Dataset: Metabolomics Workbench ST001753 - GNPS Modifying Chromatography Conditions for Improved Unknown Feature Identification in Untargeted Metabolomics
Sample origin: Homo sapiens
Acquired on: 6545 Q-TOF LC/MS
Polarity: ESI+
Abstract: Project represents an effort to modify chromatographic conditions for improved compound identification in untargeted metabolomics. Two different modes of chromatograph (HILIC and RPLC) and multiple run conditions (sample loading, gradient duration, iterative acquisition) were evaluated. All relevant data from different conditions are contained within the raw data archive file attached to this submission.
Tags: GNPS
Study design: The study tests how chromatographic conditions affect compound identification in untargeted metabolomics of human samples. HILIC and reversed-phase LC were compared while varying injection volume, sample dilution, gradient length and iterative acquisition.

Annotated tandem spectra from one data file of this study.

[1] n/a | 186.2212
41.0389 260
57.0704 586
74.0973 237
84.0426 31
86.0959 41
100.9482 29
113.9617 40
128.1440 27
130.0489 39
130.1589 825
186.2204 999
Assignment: The ion is C12H28N+. Confidence 1.00.
Peak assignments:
  m/z 186.2204 precursor
  m/z 130.1589 C8H20N+ loss of C4H8
  m/z 86.0959 C5H12N+
  m/z 57.0704 C4H9+
  m/z 41.0389 C3H5+

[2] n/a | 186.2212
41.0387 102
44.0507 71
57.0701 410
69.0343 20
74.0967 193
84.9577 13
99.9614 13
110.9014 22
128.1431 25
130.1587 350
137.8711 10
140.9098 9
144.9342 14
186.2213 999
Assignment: The ion is C12H28N+. Confidence 1.00.
Peak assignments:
  m/z 186.2213 precursor
  m/z 130.1587 C8H20N+ loss of C4H8
  m/z 128.1431 C8H18N+ loss of C4H10
  m/z 74.0967 C4H12N+
  m/z 57.0701 C4H9+
  m/z 41.0387 C3H5+

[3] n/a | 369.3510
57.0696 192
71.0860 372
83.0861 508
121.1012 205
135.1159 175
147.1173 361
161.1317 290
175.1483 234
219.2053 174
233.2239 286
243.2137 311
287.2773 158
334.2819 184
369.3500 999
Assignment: The ion is C27H45+. Confidence 0.98.
Peak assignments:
  m/z 369.3500 precursor
  m/z 175.1483 C13H19+
  m/z 161.1317 C12H17+
  m/z 147.1173 C11H15+
  m/z 135.1159 C10H15+
  m/z 121.1012 C9H13+
  m/z 83.0861 C6H11+
  m/z 71.0860 C5H11+
  m/z 57.0696 C4H9+
Chance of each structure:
  14% CC(C)CCCC(C)C1CCC2C3C=CC4=CCCCC4(C)C3CCC12C as [M+H]+
  7% CC(C)CCCC(C)C1CCC2C3C(CCC12C)C1(C)CCC=CC12CC32 as [M+H]+
  6% Cholesterol, CC(C)CCCC(C)C1CCC2C3CC=C4CC(O)CCC4(C)C3CCC12C as [M+H-H2O]+
  3% CC(C)CCCC(C)C1CCC2C3=C(CCC21C)C1(C)CCCC=C1CC3 as [M+H]+
  70% not listed

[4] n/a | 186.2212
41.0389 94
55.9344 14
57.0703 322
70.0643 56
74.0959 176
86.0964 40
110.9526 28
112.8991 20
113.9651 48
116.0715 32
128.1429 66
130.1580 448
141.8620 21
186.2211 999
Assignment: The ion is C12H28N+. Confidence 1.00.
Peak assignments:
  m/z 186.2211 precursor
  m/z 130.1580 C8H20N+ loss of C4H8
  m/z 128.1429 C8H18N+ loss of C4H10
  m/z 86.0964 C5H12N+
  m/z 74.0959 C4H12N+
  m/z 57.0703 C4H9+
  m/z 41.0389 C3H5+

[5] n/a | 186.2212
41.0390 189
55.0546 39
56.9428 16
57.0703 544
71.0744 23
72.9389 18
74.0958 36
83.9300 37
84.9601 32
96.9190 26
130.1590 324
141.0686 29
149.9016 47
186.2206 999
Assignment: The ion is C12H28N+. Class: Organonitrogen compounds. Confidence 1.00.
Peak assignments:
  m/z 186.2206 precursor
  m/z 130.1590 C8H20N+ loss of C4H8
  m/z 74.0958 C4H12N+
  m/z 57.0703 C4H9+
  m/z 55.0546 C4H7+
  m/z 41.0390 C3H5+

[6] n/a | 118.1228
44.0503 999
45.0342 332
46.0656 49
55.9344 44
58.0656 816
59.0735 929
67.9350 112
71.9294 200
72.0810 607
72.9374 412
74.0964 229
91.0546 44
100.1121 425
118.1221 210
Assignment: Level 3: C6H15NO | [M+H]+ | N,N-Diethylethanolamine or isomer | CCN(CC)CCO.
Peak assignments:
  m/z 118.1221 precursor
  m/z 100.1121 C6H14N+ loss of H2O
  m/z 74.0964 C4H12N+ loss of C2H4O
  m/z 72.0810 C4H10N+ loss of C2H6O
  m/z 58.0656 C3H8N+ loss of C3H8O
  m/z 46.0656 C2H8N+ loss of C4H8O
  m/z 45.0342 C2H5O+ loss of C4H11N
  m/z 44.0503 C2H6N+ loss of C4H10O

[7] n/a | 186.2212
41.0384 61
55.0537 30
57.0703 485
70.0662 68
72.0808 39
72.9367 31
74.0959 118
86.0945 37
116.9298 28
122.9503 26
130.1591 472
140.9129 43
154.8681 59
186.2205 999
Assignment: The ion is C12H28N+. Confidence 1.00.
Peak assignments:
  m/z 186.2205 precursor
  m/z 130.1591 C8H20N+ loss of C4H8
  m/z 74.0959 C4H12N+
  m/z 72.0808 C4H10N+
  m/z 57.0703 C4H9+
  m/z 55.0537 C4H7+
  m/z 41.0384 C3H5+

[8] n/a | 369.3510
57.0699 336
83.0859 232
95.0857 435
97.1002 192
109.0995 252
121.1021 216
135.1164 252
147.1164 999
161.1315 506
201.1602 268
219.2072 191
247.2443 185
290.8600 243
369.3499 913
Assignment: The ion is C27H45+. Confidence 0.99.
Peak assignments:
  m/z 369.3499 precursor
  m/z 161.1315 C12H17+
  m/z 147.1164 C11H15+
  m/z 135.1164 C10H15+
  m/z 97.1002 C7H13+
  m/z 95.0857 C7H11+
  m/z 83.0859 C6H11+
  m/z 57.0699 C4H9+
Chance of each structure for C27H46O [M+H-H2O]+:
  22% Cholesterol, CC(C)CCCC(C)C1CCC2C3CC=C4CC(O)CCC4(C)C3CCC12C
  8% CC(C)CCCC(C)C1CCC2C3CC(O)C4=CCCCC4(C)C3CCC12C
  6% CC(C)CCCC(C)C1CCC2C3C(CCC12C)C1(C)CCC(O)CC12CC32
  64% not listed

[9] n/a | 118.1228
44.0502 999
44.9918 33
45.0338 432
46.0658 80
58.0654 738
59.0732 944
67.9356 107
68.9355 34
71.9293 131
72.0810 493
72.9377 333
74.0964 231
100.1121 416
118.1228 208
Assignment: Tentative: N,N-Diethylethanolamine (C6H15NO, [M+H]+), CCN(CC)CCO, or a close isomer.
Peak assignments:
  m/z 118.1228 precursor
  m/z 100.1121 C6H14N+ loss of H2O
  m/z 74.0964 C4H12N+ loss of C2H4O
  m/z 72.0810 C4H10N+ loss of C2H6O
  m/z 58.0654 C3H8N+ loss of C3H8O
  m/z 46.0658 C2H8N+ loss of C4H8O
  m/z 45.0338 C2H5O+ loss of C4H11N
  m/z 44.0502 C2H6N+ loss of C4H10O

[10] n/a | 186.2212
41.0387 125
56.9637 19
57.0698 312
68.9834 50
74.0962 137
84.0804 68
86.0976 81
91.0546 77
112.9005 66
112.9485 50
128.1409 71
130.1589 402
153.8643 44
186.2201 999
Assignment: The ion is C12H28N+. Confidence 1.00.
Peak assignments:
  m/z 186.2201 precursor
  m/z 130.1589 C8H20N+ loss of C4H8
  m/z 74.0962 C4H12N+
  m/z 57.0698 C4H9+
  m/z 41.0387 C3H5+

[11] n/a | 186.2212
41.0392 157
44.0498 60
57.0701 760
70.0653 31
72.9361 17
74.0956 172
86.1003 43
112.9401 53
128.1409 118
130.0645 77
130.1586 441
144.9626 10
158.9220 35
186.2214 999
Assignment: The ion is C12H28N+. Class: Organonitrogen compounds. Confidence 1.00.
Peak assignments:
  m/z 186.2214 precursor
  m/z 130.1586 C8H20N+ loss of C4H8
  m/z 74.0956 C4H12N+
  m/z 57.0701 C4H9+
  m/z 44.0498 C2H6N+
  m/z 41.0392 C3H5+

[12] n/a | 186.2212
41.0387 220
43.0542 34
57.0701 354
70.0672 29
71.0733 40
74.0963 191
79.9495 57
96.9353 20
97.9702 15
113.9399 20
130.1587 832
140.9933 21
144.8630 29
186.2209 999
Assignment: The ion is C12H28N+. Confidence 1.00.
Peak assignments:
  m/z 186.2209 precursor
  m/z 130.1587 C8H20N+ loss of C4H8
  m/z 74.0963 C4H12N+
  m/z 57.0701 C4H9+
  m/z 43.0542 C3H7+
  m/z 41.0387 C3H5+

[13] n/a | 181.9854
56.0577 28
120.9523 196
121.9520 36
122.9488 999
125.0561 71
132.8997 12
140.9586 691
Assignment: Unknown.

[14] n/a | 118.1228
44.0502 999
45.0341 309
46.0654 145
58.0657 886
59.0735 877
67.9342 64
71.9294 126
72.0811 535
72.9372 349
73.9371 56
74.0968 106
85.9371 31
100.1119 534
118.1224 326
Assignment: Formula C6H15NO, ion [M+H]+. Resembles N,N-Diethylethanolamine (CCN(CC)CCO) but not peak for peak; possibly an isomer.
Peak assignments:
  m/z 118.1224 precursor
  m/z 100.1119 C6H14N+ loss of H2O
  m/z 74.0968 C4H12N+ loss of C2H4O
  m/z 72.0811 C4H10N+ loss of C2H6O
  m/z 58.0657 C3H8N+ loss of C3H8O
  m/z 46.0654 C2H8N+ loss of C4H8O
  m/z 45.0341 C2H5O+ loss of C4H11N
  m/z 44.0502 C2H6N+ loss of C4H10O

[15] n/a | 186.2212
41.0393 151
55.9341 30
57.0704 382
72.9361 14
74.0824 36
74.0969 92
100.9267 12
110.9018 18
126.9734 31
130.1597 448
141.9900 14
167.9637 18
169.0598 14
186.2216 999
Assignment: The ion is C12H28N+. Confidence 1.00.
Peak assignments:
  m/z 186.2216 precursor
  m/z 130.1597 C8H20N+ loss of C4H8
  m/z 74.0969 C4H12N+
  m/z 57.0704 C4H9+
  m/z 41.0393 C3H5+

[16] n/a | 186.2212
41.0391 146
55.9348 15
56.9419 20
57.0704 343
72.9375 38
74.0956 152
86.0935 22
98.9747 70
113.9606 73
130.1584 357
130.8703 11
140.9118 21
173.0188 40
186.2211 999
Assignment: The ion is C12H28N+. Confidence 1.00.
Peak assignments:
  m/z 186.2211 precursor
  m/z 130.1584 C8H20N+ loss of C4H8
  m/z 74.0956 C4H12N+
  m/z 57.0704 C4H9+
  m/z 41.0391 C3H5+

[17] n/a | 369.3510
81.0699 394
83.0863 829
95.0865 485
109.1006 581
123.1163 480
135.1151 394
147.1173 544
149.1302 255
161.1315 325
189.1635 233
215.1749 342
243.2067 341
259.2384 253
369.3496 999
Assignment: The ion is C27H45+. Class: Steroids and steroid derivatives. Confidence 0.97.
Peak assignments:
  m/z 369.3496 precursor
  m/z 189.1635 C14H21+
  m/z 161.1315 C12H17+
  m/z 147.1173 C11H15+
  m/z 123.1163 C9H15+
  m/z 109.1006 C8H13+
  m/z 83.0863 C6H11+
  m/z 81.0699 C6H9+

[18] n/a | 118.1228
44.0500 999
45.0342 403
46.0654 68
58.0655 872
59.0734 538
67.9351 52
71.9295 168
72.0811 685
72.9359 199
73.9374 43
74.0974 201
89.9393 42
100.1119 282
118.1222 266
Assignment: Formula C6H15NO, ion [M+H]+. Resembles N,N-Diethylethanolamine (CCN(CC)CCO) but not peak for peak; possibly an isomer.
Peak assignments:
  m/z 118.1222 precursor
  m/z 100.1119 C6H14N+ loss of H2O
  m/z 72.0811 C4H10N+ loss of C2H6O
  m/z 58.0655 C3H8N+ loss of C3H8O
  m/z 46.0654 C2H8N+ loss of C4H8O
  m/z 45.0342 C2H5O+ loss of C4H11N
  m/z 44.0500 C2H6N+ loss of C4H10O

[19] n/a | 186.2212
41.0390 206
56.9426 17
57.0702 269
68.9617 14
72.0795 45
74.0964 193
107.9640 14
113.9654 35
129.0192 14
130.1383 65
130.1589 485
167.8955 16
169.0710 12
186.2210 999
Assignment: The ion is C12H28N+. Confidence 1.00.
Peak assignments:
  m/z 186.2210 precursor
  m/z 130.1589 C8H20N+ loss of C4H8
  m/z 74.0964 C4H12N+
  m/z 57.0702 C4H9+
  m/z 41.0390 C3H5+

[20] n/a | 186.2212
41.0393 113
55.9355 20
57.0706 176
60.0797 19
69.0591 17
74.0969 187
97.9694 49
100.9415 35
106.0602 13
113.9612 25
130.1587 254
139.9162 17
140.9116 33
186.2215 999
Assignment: The ion is C12H28N+. Class: Organonitrogen compounds. Confidence 1.00.
Peak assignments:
  m/z 186.2215 precursor
  m/z 130.1587 C8H20N+ loss of C4H8
  m/z 74.0969 C4H12N+
  m/z 60.0797 C3H10N+
  m/z 57.0706 C4H9+
  m/z 41.0393 C3H5+

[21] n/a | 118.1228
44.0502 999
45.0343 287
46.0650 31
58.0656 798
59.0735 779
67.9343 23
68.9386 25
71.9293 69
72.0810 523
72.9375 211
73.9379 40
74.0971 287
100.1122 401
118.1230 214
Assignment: Formula C6H15NO, ion [M+H]+. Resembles N,N-Diethylethanolamine (C(C)N(CC)CCO) but not peak for peak; possibly an isomer.
Peak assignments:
  m/z 118.1230 precursor
  m/z 100.1122 C6H14N+ loss of H2O
  m/z 74.0971 C4H12N+ loss of C2H4O
  m/z 72.0810 C4H10N+ loss of C2H6O
  m/z 58.0656 C3H8N+ loss of C3H8O
  m/z 46.0650 C2H8N+ loss of C4H8O
  m/z 45.0343 C2H5O+ loss of C4H11N
  m/z 44.0502 C2H6N+ loss of C4H10O

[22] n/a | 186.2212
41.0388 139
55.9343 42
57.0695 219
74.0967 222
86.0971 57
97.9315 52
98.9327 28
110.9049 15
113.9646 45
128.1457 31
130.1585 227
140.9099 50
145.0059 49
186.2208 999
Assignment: The ion is C12H28N+. Confidence 1.00.
Peak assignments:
  m/z 186.2208 precursor
  m/z 130.1585 C8H20N+ loss of C4H8
  m/z 86.0971 C5H12N+
  m/z 74.0967 C4H12N+
  m/z 57.0695 C4H9+
  m/z 41.0388 C3H5+

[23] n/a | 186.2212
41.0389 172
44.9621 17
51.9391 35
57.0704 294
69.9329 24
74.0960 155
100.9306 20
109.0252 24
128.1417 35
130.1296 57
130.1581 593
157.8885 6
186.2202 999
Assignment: The ion is C12H28N+. Confidence 1.00.
Peak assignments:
  m/z 186.2202 precursor
  m/z 130.1581 C8H20N+ loss of C4H8
  m/z 74.0960 C4H12N+
  m/z 57.0704 C4H9+
  m/z 41.0389 C3H5+

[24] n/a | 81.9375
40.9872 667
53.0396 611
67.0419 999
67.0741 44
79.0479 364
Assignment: No annotation.

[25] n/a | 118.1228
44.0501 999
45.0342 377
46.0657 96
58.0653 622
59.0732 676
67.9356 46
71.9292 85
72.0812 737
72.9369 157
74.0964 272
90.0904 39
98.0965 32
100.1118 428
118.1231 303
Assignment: Level 3: C6H15NO | [M+H]+ | N,N-Diethylethanolamine or isomer | CCN(CC)CCO.
Peak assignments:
  m/z 118.1231 precursor
  m/z 100.1118 C6H14N+ loss of H2O
  m/z 74.0964 C4H12N+ loss of C2H4O
  m/z 72.0812 C4H10N+ loss of C2H6O
  m/z 58.0653 C3H8N+ loss of C3H8O
  m/z 46.0657 C2H8N+ loss of C4H8O
  m/z 45.0342 C2H5O+ loss of C4H11N
  m/z 44.0501 C2H6N+ loss of C4H10O

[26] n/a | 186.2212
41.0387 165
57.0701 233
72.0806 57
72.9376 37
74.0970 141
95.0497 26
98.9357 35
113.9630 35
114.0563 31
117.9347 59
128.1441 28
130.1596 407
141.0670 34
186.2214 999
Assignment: The ion is C12H28N+. Confidence 1.00.
Peak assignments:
  m/z 186.2214 precursor
  m/z 130.1596 C8H20N+ loss of C4H8
  m/z 128.1441 C8H18N+ loss of C4H10
  m/z 74.0970 C4H12N+
  m/z 72.0806 C4H10N+
  m/z 57.0701 C4H9+
  m/z 41.0387 C3H5+

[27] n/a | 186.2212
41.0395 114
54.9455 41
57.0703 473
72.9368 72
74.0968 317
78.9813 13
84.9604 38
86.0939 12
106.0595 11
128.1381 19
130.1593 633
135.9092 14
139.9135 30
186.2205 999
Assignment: The ion is C12H28N+. Confidence 1.00.
Peak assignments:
  m/z 186.2205 precursor
  m/z 130.1593 C8H20N+ loss of C4H8
  m/z 74.0968 C4H12N+
  m/z 57.0703 C4H9+
  m/z 41.0395 C3H5+

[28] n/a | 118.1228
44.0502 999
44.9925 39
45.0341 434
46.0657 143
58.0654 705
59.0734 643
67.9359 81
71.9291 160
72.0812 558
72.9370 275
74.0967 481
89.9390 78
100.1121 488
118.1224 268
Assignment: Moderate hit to N,N-Diethylethanolamine, CCN(CC)CCO; C6H15NO as [M+H]+. The formula is firmer than the structure.
Peak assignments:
  m/z 118.1224 precursor
  m/z 100.1121 C6H14N+ loss of H2O
  m/z 74.0967 C4H12N+ loss of C2H4O
  m/z 72.0812 C4H10N+ loss of C2H6O
  m/z 58.0654 C3H8N+ loss of C3H8O
  m/z 46.0657 C2H8N+ loss of C4H8O
  m/z 45.0341 C2H5O+ loss of C4H11N
  m/z 44.0502 C2H6N+ loss of C4H10O

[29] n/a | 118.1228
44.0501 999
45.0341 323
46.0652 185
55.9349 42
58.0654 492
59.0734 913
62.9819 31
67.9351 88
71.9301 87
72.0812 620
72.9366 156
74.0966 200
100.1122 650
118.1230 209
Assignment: Level 3: C6H15NO | [M+H]+ | N,N-Diethylethanolamine or isomer | CCN(CC)CCO.
Peak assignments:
  m/z 118.1230 precursor
  m/z 100.1122 C6H14N+ loss of H2O
  m/z 74.0966 C4H12N+ loss of C2H4O
  m/z 72.0812 C4H10N+ loss of C2H6O
  m/z 58.0654 C3H8N+ loss of C3H8O
  m/z 46.0652 C2H8N+ loss of C4H8O
  m/z 45.0341 C2H5O+ loss of C4H11N
  m/z 44.0501 C2H6N+ loss of C4H10O

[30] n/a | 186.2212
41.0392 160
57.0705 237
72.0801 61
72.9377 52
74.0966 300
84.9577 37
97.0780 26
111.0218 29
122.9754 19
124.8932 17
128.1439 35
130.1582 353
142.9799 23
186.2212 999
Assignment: The ion is C12H28N+. Confidence 1.00.
Peak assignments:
  m/z 186.2212 precursor
  m/z 130.1582 C8H20N+ loss of C4H8
  m/z 128.1439 C8H18N+ loss of C4H10
  m/z 74.0966 C4H12N+
  m/z 72.0801 C4H10N+
  m/z 57.0705 C4H9+
  m/z 41.0392 C3H5+
